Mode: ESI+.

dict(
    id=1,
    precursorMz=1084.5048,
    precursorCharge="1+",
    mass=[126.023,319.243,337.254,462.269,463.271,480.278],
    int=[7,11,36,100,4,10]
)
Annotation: Unassigned. tR 17.2 min.

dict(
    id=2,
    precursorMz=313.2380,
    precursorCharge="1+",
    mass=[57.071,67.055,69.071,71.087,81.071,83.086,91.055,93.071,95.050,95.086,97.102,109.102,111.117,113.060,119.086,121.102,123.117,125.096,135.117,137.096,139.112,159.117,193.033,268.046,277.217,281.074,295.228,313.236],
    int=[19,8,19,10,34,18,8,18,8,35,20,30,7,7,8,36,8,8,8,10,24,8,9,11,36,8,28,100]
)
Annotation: Level 3: related to the [M+H-H2O]+ ion of 8-hydroxy-8-(3-octyloxiran-2-yl)octanoic acid, CCCCCCCCC1OC1C(O)CCCCCCC(=O)O, with +O (+15.9949 Da). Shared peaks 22, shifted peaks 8. Ion formula C18H33O4+. Suggests an extra oxygen (hydroxylated or oxidized form). The link is tentative. tR 17.6 min.
Peak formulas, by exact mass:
57.071: C4H9+
67.055: C5H7+
69.071: C5H9+
71.087: C5H11+
81.071: C6H9+
83.086: C6H11+
93.071: C7H9+
95.050: C6H7O+
95.086: C7H11+
97.102: C7H13+
109.102: C8H13+
113.060: C6H9O2+
119.086: C9H11+
121.102: C9H13+
123.117: C9H15+
125.096: C8H13O+
135.117: C10H15+
137.096: C9H13O+
139.112: C9H15O+
159.117: C12H15+
277.217: C18H29O2+ (loss of 2 H2O)
295.228: C18H31O3+ (loss of H2O)
313.236: C18H33O4+ (precursor)

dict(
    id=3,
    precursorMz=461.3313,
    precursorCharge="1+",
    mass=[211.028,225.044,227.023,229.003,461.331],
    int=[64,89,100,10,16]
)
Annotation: Not annotated. tR 17.4 min.

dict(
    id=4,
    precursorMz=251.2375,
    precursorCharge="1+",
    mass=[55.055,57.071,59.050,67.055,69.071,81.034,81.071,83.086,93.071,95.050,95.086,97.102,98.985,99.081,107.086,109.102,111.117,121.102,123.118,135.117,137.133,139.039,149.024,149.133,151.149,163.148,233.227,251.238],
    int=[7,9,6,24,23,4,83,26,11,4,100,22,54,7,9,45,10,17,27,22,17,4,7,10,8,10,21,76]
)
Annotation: The ion is C17H31O+. tR 17.0 min.
Peak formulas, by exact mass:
55.055: C4H7+
57.071: C4H9+
59.050: C3H7O+
67.055: C5H7+
69.071: C5H9+
81.071: C6H9+
83.086: C6H11+
93.071: C7H9+
95.086: C7H11+
97.102: C7H13+
99.081: C6H11O+
107.086: C8H11+
109.102: C8H13+
111.117: C8H15+
121.102: C9H13+
123.118: C9H15+
135.117: C10H15+
137.133: C10H17+
149.133: C11H17+
151.149: C11H19+
163.148: C12H19+ (loss of C5H12O)
233.227: C17H29+ (loss of H2O)
251.238: C17H31O+ (precursor)

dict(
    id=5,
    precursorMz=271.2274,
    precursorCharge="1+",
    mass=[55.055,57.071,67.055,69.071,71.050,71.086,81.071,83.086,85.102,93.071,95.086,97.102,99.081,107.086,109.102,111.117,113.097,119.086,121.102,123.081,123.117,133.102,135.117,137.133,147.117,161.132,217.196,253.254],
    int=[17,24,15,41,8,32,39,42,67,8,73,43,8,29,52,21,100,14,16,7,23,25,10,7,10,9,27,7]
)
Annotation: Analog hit: 9,10-Dihydroxystearic acid | CCCCCCCCC(O)C(O)CCCCCCCC(=O)O | [M+H-H2O]+ | delta -28.0313 | -C2H4. (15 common, 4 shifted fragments) That gives C16H31O3+. The scaffold is a hypothesis. tR 17.6 min.
Peak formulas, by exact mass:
55.055: C4H7+
57.071: C4H9+
67.055: C5H7+
69.071: C5H9+
71.086: C5H11+
81.071: C6H9+
83.086: C6H11+
85.102: C6H13+
95.086: C7H11+
97.102: C7H13+
109.102: C8H13+
111.117: C8H15+
113.097: C7H13O+
119.086: C9H11+
123.117: C9H15+
133.102: C10H13+
147.117: C11H15+
217.196: C16H25+ (loss of 3 H2O)

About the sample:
Organism: Mus musculus
Acquired on: Q-Exactive
Study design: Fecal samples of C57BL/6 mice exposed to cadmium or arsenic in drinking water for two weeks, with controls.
Run details: method: nanoLC Q-Exactive positive DDA; material: feces; strain: C57BL/6; medium: drinking water; time: 2 weeks exposure
Data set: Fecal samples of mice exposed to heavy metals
